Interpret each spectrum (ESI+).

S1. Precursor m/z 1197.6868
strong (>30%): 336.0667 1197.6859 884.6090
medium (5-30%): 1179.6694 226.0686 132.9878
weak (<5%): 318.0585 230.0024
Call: Not annotated. Eluted at 402 s. CE 25.

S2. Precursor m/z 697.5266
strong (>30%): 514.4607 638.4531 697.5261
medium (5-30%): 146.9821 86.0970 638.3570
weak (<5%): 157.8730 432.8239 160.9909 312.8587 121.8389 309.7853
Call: [M+Na]+ of SM 32:1;O2, C37H75N2O6P. Estimated probability 0.95. Eluted at 410 s. CE 25.
Peak assignments: 697.5261 precursor; 638.4531 C34H66NNaO6P+; 514.4607 C32H61NNaO2+; 146.9821 C2H5NaO4P+; 86.0970 C5H12N+

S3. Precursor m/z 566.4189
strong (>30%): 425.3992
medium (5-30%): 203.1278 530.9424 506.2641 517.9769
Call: LPE 24:0, C29H60NO7P, [M+H]+; lysophosphatidylethanolamine by its class-specific fragments. Eluted at 412 s. CE 25.
Peak assignments: 203.1278 C10H19O4+

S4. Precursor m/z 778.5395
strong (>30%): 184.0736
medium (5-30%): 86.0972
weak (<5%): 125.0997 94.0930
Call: Likely formula C44H76NO8P ([M+H]+, ion C44H77NO8P+). Estimated probability 0.94. Eluted at 412 s. CE 25.
Peak assignments: 184.0736 C5H15NO4P+; 86.0972 C5H12N+

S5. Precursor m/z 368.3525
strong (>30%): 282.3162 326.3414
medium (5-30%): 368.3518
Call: Ion formula C23H46NO2+; adduct and structure open. Estimated probability 0.99. Eluted at 419 s. CE 25.
Peak assignments: 368.3518 precursor; 282.3162 C19H40N+

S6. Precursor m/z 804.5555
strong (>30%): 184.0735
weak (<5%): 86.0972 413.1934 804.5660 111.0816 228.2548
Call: PC 38:7, C46H78NO8P, [M+H]+; phosphatidylcholine by its class-specific fragments. Only the total of carbons and double bonds is known. Eluted at 423 s. CE 25.
Peak assignments: 804.5660 precursor; 184.0735 C5H15NO4P+; 86.0972 C5H12N+

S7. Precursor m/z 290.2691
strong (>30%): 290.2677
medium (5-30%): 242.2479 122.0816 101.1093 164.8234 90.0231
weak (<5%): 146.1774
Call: Unknown. Eluted at 448 s. CE 25.

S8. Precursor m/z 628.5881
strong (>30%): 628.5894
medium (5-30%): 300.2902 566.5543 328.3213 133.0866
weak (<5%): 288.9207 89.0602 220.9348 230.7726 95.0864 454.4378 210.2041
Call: Ion formula C38H78NO5+; adduct and structure open. Estimated probability 0.99. Eluted at 454 s. CE 25.
Peak assignments: 628.5894 precursor; 566.5543 C36H72NO3+; 300.2902 C18H38NO2+; 95.0864 C7H11+

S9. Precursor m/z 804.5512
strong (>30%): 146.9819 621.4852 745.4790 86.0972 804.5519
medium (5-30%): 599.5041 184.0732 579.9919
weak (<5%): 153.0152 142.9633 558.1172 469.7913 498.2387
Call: Likely formula C44H80NO8P ([M+Na]+, ion C44H80NNaO8P+). Estimated probability 0.92. Eluted at 472 s. CE 25.
Peak assignments: 804.5519 precursor; 745.4790 C41H71NaO8P+; 599.5041 C37H68NaO4+; 184.0732 C10H11NNaO+; 146.9819 C2H5NaO4P+; 86.0972 C5H12N+

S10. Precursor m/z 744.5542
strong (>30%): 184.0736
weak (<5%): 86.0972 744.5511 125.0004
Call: Likely formula C41H78NO8P ([M+H]+, ion C41H79NO8P+). Likely class: Glycerophospholipids. Estimated probability 1.00. Eluted at 484 s. CE 25.
Peak assignments: 744.5511 precursor; 184.0736 C5H15NO4P+; 86.0972 C5H12N+

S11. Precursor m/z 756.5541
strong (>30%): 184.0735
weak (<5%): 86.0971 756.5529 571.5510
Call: Likely formula C42H78NO8P ([M+H]+, ion C42H79NO8P+). Estimated probability 0.95. Eluted at 486 s. CE 25.
Peak assignments: 756.5529 precursor; 184.0735 C5H15NO4P+; 86.0971 C5H12N+

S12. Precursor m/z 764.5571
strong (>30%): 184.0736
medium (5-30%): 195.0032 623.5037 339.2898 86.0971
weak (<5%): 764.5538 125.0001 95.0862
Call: [M+H]+ of PC O-36:6, C44H78NO7P (rule-based lipid annotation). Eluted at 487 s. CE 25.
Peak assignments: 764.5538 precursor; 623.5037 C34H72O7P+; 184.0736 C5H15NO4P+; 86.0971 C5H12N+

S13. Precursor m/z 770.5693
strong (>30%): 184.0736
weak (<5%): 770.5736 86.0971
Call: Ion formula C43H81NO8P+; adduct and structure open. Estimated probability 0.99. Eluted at 488 s. CE 25.
Peak assignments: 770.5736 precursor; 184.0736 C5H15NO4P+

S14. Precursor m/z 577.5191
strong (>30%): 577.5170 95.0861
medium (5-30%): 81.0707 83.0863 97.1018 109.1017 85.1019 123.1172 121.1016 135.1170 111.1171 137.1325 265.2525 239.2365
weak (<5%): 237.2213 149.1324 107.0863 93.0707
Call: Lipid DG 34:1 (C37H70O5, [M+H-H2O]+), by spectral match. Sum composition; the individual chains are not resolved. Eluted at 491 s. CE 25.
Peak assignments: 577.5170 precursor; 149.1324 C11H17+; 137.1325 C10H17+; 135.1170 C10H15+; 123.1172 C9H15+; 121.1016 C9H13+; 111.1171 C8H15+; 109.1017 C8H13+; 107.0863 C8H11+; 97.1018 C7H13+; 95.0861 C7H11+; 93.0707 C7H9+; 85.1019 C6H13+; 83.0863 C6H11+; 81.0707 C6H9+

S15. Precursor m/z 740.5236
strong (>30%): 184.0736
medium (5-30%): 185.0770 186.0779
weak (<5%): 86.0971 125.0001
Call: Likely formula C41H74NO8P ([M+H]+, ion C41H75NO8P+). Estimated probability 0.93. Eluted at 491 s. CE 25.
Peak assignments: 184.0736 C5H15NO4P+; 86.0971 C5H12N+

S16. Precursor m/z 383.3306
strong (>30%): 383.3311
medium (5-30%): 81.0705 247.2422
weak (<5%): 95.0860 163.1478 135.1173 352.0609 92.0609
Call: Ion formula C27H43O+; adduct and structure open. Estimated probability 1.00. Eluted at 493 s. CE 25.
Ranked candidates: 3,5-cholestadien-7-one, CC(C)CCCC(C)C1CCC2C3C(=O)C=C4C=CCCC4(C)C3CCC12C as [M+H]+, p=0.48; 7-Oxocholesterol, CC(C)CCCC(C)C1CCC2C3C(=O)C=C4CC(O)CCC4(C)C3CCC12C as [M+H-H2O]+, p=0.13; CC(C)CCCC(C)C1CCC2C3C(C=O)=C4C=CCCC4(C)C3CCC12C as [M+H]+, p=0.07; CC1=C(C#CC2=CCCC3(C)C2CCC3C(C)CCCC(C)C)CC(O)CC1 as [M+H]+, p=0.05; CC(C)CCCC(C)C1CCC2C3CC(=O)C4=CC=CCC4(C)C3CCC12C as [M+H]+, p=0.03; not listed, p=0.24
Peak assignments: 383.3311 precursor; 135.1173 C10H15+; 95.0860 C7H11+; 81.0705 C6H9+

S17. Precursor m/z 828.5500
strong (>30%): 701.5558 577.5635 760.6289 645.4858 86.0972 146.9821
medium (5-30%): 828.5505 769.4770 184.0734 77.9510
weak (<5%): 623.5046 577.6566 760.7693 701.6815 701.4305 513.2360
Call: [M+Na]+ of PC 38:6, C46H80NO8P. This ion alone may not settle the call. Estimated probability 0.92. Eluted at 493 s. CE 25.
Peak assignments: 828.5505 precursor; 701.5558 C43H76NO4P+•; 645.4858 C34H71NaO7P+; 146.9821 C2H5NaO4P+; 86.0972 C5H12N+

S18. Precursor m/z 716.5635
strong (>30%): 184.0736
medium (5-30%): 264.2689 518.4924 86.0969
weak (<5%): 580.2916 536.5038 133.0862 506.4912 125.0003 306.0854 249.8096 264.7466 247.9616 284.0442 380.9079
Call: Unassigned. Eluted at 493 s. CE 25.

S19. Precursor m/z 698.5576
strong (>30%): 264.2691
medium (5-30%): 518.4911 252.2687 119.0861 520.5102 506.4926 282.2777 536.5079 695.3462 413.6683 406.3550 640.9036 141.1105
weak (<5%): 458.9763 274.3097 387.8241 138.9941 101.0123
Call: Level 3: HexCer 18:1;O2/16:1 | C40H75NO8 | [M+H]+. Double-bond positions are not determined. Eluted at 494 s. CE 25.
Peak assignments: 536.5079 C34H66NO3+; 520.5102 C34H66NO2+; 406.3550 C22H48NO5+; 264.2691 C18H34N+; 119.0861 C9H11+

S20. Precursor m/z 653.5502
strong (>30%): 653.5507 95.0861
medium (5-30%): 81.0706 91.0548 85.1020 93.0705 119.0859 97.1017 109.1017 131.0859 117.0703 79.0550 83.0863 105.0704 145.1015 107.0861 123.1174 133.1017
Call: Ion formula C43H73O4+; adduct and structure open. Estimated probability 0.91. Eluted at 495 s. CE 25.
Peak assignments: 653.5507 precursor; 145.1015 C11H13+; 133.1017 C10H13+; 131.0859 C10H11+; 123.1174 C9H15+; 119.0859 C9H11+; 117.0703 C9H9+; 109.1017 C8H13+; 107.0861 C8H11+; 105.0704 C8H9+; 97.1017 C7H13+; 95.0861 C7H11+; 93.0705 C7H9+; 91.0548 C7H7+; 85.1020 C6H13+; 83.0863 C6H11+; 81.0706 C6H9+; 79.0550 C6H7+

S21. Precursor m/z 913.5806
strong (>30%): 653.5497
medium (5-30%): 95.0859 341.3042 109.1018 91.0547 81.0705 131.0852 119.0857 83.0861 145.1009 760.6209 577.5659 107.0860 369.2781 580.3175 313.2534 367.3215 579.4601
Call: Likely formula C49H85O13P ([M+H]+, ion C49H86O13P+). Estimated probability 0.96. Eluted at 496 s. CE 25.
Peak assignments: 653.5497 C36H78O7P+; 369.2781 C18H42O5P+; 367.3215 C23H43O3+; 313.2534 C22H33O+; 145.1009 C11H13+; 131.0852 C10H11+; 119.0857 C9H11+; 109.1018 C8H13+; 107.0860 C8H11+; 95.0859 C7H11+; 91.0547 C7H7+; 83.0861 C6H11+; 81.0705 C6H9+

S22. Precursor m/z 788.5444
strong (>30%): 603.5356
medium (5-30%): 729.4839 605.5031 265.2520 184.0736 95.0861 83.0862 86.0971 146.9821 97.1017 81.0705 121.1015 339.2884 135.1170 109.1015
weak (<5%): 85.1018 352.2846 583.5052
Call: Likely formula C42H78NO10P ([M+H]+, ion C42H79NO10P+). Estimated probability 1.00. Eluted at 510 s. CE 25.
Peak assignments: 603.5356 C39H71O4+; 184.0736 C5H15NO4P+; 135.1170 C10H15+; 121.1015 C9H13+; 109.1015 C8H13+; 97.1017 C7H13+; 95.0861 C7H11+; 86.0971 C5H12N+; 85.1018 C6H13+; 83.0862 C6H11+; 81.0705 C6H9+

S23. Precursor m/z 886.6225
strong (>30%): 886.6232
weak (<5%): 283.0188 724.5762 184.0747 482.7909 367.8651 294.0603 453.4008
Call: [M+Na]+ of Hex2Cer 34:0;O2, C46H89NO13. This ion alone may not settle the call. Estimated probability 0.92. Eluted at 512 s. CE 25.
Peak assignments: 886.6232 precursor; 724.5762 C42H78NO8+; 283.0188 C7H9NO11+•

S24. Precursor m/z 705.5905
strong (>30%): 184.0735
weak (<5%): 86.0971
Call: Ion formula C39H82N2O6P+; adduct and structure open. Estimated probability 1.00. Eluted at 518 s. CE 25.
Peak assignments: 184.0735 C5H15NO4P+; 86.0971 C5H12N+

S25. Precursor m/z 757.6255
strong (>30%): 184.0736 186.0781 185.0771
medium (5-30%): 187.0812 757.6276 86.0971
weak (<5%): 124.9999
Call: [M+H]+ of SM 38:2;O2, C43H85N2O6P (rule-based lipid annotation). Sum composition; the individual chains are not resolved. Eluted at 536 s. CE 25.
Peak assignments: 757.6276 precursor; 184.0736 C5H15NO4P+; 86.0971 C5H12N+

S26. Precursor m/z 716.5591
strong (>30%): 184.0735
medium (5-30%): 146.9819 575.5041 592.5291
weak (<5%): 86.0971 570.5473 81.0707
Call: Likely formula C40H78NO7P ([M+H]+, ion C40H79NO7P+). Likely class: Glycerophospholipids. Estimated probability 0.92. Eluted at 536 s. CE 25.
Peak assignments: 184.0735 C5H15NO4P+; 86.0971 C5H12N+

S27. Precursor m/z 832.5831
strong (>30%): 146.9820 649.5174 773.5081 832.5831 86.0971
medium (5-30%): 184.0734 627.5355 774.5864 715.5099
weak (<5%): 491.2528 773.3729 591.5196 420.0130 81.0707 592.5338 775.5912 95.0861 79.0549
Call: Likely formula C46H84NO8P ([M+Na]+, ion C46H84NNaO8P+). Likely class: Glycerophospholipids. Estimated probability 0.96. Eluted at 539 s. CE 25.
Peak assignments: 832.5831 precursor; 715.5099 C43H72O6P+; 627.5355 C39H72NaO4+; 146.9820 C2H5NaO4P+; 86.0971 C5H12N+

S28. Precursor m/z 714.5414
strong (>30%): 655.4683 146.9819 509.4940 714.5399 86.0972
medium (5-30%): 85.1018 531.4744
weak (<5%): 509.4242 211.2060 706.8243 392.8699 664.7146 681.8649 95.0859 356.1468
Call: [M+Na]+ of LPC 30:0, C38H78NO7P. Estimated probability 0.96. Eluted at 540 s. CE 25.
Peak assignments: 714.5399 precursor; 655.4683 C35H69NaO7P+; 509.4940 C33H65O3+; 146.9819 C2H5NaO4P+; 86.0972 C5H12N+; 85.1018 C6H13+

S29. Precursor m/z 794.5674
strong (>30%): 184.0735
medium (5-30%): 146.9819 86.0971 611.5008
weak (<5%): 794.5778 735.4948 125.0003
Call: Ion formula C43H82NNaO8P+; adduct and structure open. Likely class: Glycerophospholipids. This ion alone may not settle the call. Estimated probability 0.98. Eluted at 549 s. CE 25.
Peak assignments: 794.5778 precursor; 146.9819 C2H5NaO4P+; 86.0971 C5H12N+

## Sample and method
Organism: Homo sapiens
Acquired on: Thermo Q Exactive Orbitrap
Sample metadata: blank or medium control
Medium: DMEM with 10% fetal bovine serum
Material: renal cancer cells
Extract: methanol-chloroform lipid extraction
Genotype: control shRNA (shNC)
Strain: RCC4
Method: positive ion mode
Study: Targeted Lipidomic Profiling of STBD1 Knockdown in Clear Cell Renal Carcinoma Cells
